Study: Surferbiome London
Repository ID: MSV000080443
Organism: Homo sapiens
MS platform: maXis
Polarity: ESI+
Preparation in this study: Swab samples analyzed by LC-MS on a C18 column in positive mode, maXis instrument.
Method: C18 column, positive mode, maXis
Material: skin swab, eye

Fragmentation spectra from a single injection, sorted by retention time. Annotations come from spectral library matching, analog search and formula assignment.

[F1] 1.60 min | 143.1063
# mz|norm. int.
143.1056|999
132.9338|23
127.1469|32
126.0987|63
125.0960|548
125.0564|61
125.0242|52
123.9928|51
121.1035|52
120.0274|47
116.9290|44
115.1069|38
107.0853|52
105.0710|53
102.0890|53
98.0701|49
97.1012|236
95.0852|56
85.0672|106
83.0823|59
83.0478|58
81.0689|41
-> Composition C8H15O2+; not identified further.
Structure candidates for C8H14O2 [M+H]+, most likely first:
CCCC1CCCC(=O)O1, p=29%
gamma-Octanolactone, CCCCC1CCC(=O)O1, p=19%
4-butyloxolan-2-one, CCCCC1COC(=O)C1, p=6%
none of these, p=46%

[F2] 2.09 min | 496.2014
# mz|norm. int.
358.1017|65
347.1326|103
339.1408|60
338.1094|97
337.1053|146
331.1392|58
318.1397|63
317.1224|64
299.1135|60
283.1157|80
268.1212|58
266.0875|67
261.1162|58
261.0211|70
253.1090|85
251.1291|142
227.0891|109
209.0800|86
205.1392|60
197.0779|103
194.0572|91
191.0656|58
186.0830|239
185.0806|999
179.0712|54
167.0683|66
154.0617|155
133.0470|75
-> Likely formula C20H30O13 ([M+NH4]+, ion C20H34NO13+).
Structure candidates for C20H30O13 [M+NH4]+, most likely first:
COc1cc(OC2OC(COC3OCC(O)C(O)C3O)C(O)C(O)C2O)cc(OC)c1OC, p=10%
COc1cc(OC2OC(COC3OC(CO)C(O)C3O)C(O)C(O)C2O)cc(OC)c1OC, p=5%
Kelampayoside A, COc1cc(OC2OC(COC3OCC(O)(CO)C3O)C(O)C(O)C2O)cc(OC)c1OC, p=3%
none of these, p=82%

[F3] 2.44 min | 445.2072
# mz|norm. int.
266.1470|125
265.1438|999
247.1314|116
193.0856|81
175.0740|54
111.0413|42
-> [M+H]+ of C21H32O10; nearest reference CC(C=CC1(O)C2(C)COC1(C)CC(OC1OC(CO)C(O)C(O)C1O)C2)=CC(=O)O, or a close isomer. (Lipids and lipid-like molecules > Prenol lipids)

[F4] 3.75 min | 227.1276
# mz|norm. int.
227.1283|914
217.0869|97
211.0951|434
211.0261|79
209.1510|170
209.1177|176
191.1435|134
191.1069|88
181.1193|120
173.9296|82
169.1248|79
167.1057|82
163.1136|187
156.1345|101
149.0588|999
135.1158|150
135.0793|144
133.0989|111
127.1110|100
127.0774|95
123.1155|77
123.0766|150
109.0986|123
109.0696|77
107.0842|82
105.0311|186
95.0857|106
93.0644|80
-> Composition C12H19O4+; not identified further.

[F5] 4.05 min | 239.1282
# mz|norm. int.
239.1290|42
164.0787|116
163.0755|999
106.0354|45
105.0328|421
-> Likely formula C13H18O4 ([M+H]+, ion C13H19O4+). Class: Benzene and substituted derivatives.
Structure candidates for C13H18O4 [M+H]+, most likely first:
1-(2-hydroxypropoxy)propan-2-yl benzoate, CC(O)COCC(C)OC(=O)c1ccccc1, p=30%
3-(3-hydroxypropoxy)propyl benzoate, O=C(OCCCOCCCO)c1ccccc1, p=12%
2-(2-hydroxypropoxy)propyl benzoate, CC(O)COC(C)COC(=O)c1ccccc1, p=6%
1-(1-hydroxypropan-2-yloxy)propan-2-yl benzoate, CC(CO)OCC(C)OC(=O)c1ccccc1, p=6%
2-(1-hydroxypropan-2-yloxy)propyl benzoate, CC(CO)OC(C)COC(=O)c1ccccc1, p=3%
none of these, p=43%

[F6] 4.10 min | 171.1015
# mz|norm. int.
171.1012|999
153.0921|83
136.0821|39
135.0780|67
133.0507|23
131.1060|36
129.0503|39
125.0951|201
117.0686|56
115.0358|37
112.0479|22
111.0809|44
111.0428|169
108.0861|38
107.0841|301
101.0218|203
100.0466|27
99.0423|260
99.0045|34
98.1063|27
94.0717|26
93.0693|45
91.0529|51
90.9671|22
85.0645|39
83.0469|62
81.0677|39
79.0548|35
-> Likely formula C9H14O3 ([M+H]+, ion C9H15O3+).

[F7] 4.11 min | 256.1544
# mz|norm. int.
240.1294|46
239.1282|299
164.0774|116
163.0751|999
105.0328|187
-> Likely formula C13H18O4 ([M+NH4]+, ion C13H22NO4+).
Structure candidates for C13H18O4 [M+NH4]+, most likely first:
1-(2-hydroxypropoxy)propan-2-yl benzoate, CC(O)COCC(C)OC(=O)c1ccccc1, p=28%
1-(1-hydroxypropan-2-yloxy)propan-2-yl benzoate, CC(CO)OCC(C)OC(=O)c1ccccc1, p=9%
2-(2-hydroxypropoxy)propyl benzoate, CC(O)COC(C)COC(=O)c1ccccc1, p=7%
2-(1-hydroxypropan-2-yloxy)propyl benzoate, CC(CO)OC(C)COC(=O)c1ccccc1, p=3%
none of these, p=53%

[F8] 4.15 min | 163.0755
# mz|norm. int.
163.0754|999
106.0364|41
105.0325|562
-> Composition C10H11O2+; not identified further.
Structure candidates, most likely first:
Allyl benzoate, C=CCOC(=O)c1ccccc1 as [M+H]+, p=24%
Benzoylacetone, CC(=O)CC(=O)c1ccccc1 as [M+H]+, p=11%
3-hydroxypropyl benzoate, O=C(OCCCO)c1ccccc1 as [M+H-H2O]+, p=6%
none of these, p=59%

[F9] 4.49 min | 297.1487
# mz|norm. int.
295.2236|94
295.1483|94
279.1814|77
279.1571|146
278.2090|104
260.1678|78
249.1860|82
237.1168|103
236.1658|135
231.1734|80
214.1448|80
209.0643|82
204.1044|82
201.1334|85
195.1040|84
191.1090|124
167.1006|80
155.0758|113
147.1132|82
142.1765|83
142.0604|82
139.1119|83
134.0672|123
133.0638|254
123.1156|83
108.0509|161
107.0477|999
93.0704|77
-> Composition C19H21O3+; not identified further.
Structure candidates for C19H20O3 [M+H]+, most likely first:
Platyphyllenone, O=C(C=CCCc1ccc(O)cc1)CCc1ccc(O)cc1, p=15%
none of these, p=85%

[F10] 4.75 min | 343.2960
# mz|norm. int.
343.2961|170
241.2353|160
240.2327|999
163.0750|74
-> Composition C19H39N2O3+; not identified further. Class: Carboxylic acids and derivatives.

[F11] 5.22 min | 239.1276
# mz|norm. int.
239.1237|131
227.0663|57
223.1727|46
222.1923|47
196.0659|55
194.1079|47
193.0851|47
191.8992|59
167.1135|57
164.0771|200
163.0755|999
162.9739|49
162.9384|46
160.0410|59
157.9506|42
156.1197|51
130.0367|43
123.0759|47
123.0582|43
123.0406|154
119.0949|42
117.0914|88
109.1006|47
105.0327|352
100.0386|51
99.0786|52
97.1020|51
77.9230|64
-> Likely formula C13H18O4 ([M+H]+, ion C13H19O4+). Class: Benzene and substituted derivatives.
Structure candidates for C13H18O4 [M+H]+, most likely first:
1-(2-hydroxypropoxy)propan-2-yl benzoate, CC(O)COCC(C)OC(=O)c1ccccc1, p=38%
1-(1-hydroxypropan-2-yloxy)propan-2-yl benzoate, CC(CO)OCC(C)OC(=O)c1ccccc1, p=11%
none of these, p=51%

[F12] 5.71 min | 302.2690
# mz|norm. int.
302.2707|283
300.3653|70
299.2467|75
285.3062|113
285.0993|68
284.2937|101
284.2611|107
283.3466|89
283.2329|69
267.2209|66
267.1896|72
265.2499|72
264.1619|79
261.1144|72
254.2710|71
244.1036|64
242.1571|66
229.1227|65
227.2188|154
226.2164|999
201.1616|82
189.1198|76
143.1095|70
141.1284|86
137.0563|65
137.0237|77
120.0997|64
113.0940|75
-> Composition C17H36NO3+; not identified further.

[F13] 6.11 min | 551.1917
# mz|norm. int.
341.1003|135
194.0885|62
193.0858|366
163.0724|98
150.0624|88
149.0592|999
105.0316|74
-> Likely formula C30H30O10 ([M+H]+, ion C30H31O10+). Class: Benzene and substituted derivatives.
Structure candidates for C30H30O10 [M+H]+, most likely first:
O=C(OCCOCCOC(=O)c1ccccc1C(=O)OCCOCCOC(=O)c1ccccc1)c1ccccc1 (in silico), p=22%
none of these, p=78%

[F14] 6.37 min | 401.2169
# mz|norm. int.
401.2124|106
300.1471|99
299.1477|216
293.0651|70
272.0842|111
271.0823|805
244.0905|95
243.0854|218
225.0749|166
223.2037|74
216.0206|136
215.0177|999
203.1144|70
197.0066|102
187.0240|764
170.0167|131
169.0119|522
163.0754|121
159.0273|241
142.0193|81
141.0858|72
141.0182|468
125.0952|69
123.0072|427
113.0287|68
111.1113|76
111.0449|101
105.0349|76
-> Likely formula C20H32O8 ([M+H]+, ion C20H33O8+). Class: Carboxylic acids and derivatives.

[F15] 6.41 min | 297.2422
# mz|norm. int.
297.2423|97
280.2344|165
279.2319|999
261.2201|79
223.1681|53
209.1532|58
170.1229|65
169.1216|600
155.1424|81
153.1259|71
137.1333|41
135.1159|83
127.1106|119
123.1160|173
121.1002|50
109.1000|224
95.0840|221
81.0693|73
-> Composition C18H33O3+; not identified further.

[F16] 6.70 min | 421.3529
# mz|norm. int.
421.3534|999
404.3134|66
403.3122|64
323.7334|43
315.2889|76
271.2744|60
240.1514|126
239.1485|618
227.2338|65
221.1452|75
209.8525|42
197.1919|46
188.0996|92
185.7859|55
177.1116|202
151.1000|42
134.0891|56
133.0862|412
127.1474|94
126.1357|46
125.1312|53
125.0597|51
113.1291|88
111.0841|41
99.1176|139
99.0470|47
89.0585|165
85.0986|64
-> Likely formula C23H48O6 ([M+H]+, ion C23H49O6+). Class: Organooxygen compounds.
Structure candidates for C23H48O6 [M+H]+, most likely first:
2-[2-[2-[2-(2-tridecoxyethoxy)ethoxy]ethoxy]ethoxy]ethanol, CCCCCCCCCCCCCOCCOCCOCCOCCOCCO, p=46%
CC(C)CC(C)CC(C)CC(C)COCCOCCOCCOCCOCCO, p=4%
CC(C)CC(C)CCCC(C)CCOCCOCCOCCOCCOCCO, p=3%
none of these, p=47%

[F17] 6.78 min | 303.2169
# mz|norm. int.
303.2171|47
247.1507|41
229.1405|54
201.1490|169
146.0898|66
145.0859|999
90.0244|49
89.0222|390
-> Likely formula C16H30O5 ([M+H]+, ion C16H31O5+).
Structure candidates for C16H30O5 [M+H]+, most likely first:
dibutyl 2-butoxybutanedioate, CCCCOC(=O)CC(OCCCC)C(=O)OCCCC, p=50%
bis(2-methylpropyl) 2-(2-methylpropoxy)butanedioate, CC(C)COC(=O)CC(OCC(C)C)C(=O)OCC(C)C, p=15%
none of these, p=35%

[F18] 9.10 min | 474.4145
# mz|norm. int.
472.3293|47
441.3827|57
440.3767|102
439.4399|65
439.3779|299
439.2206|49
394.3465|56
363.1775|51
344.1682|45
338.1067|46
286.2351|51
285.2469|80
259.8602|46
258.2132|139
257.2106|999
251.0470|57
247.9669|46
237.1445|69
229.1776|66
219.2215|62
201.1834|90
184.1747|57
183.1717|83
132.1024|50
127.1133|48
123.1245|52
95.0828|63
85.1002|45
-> Head-group and chain ions give diacylglycerol: DG 12:0_12:0, C27H52O5, [M+NH4]+.
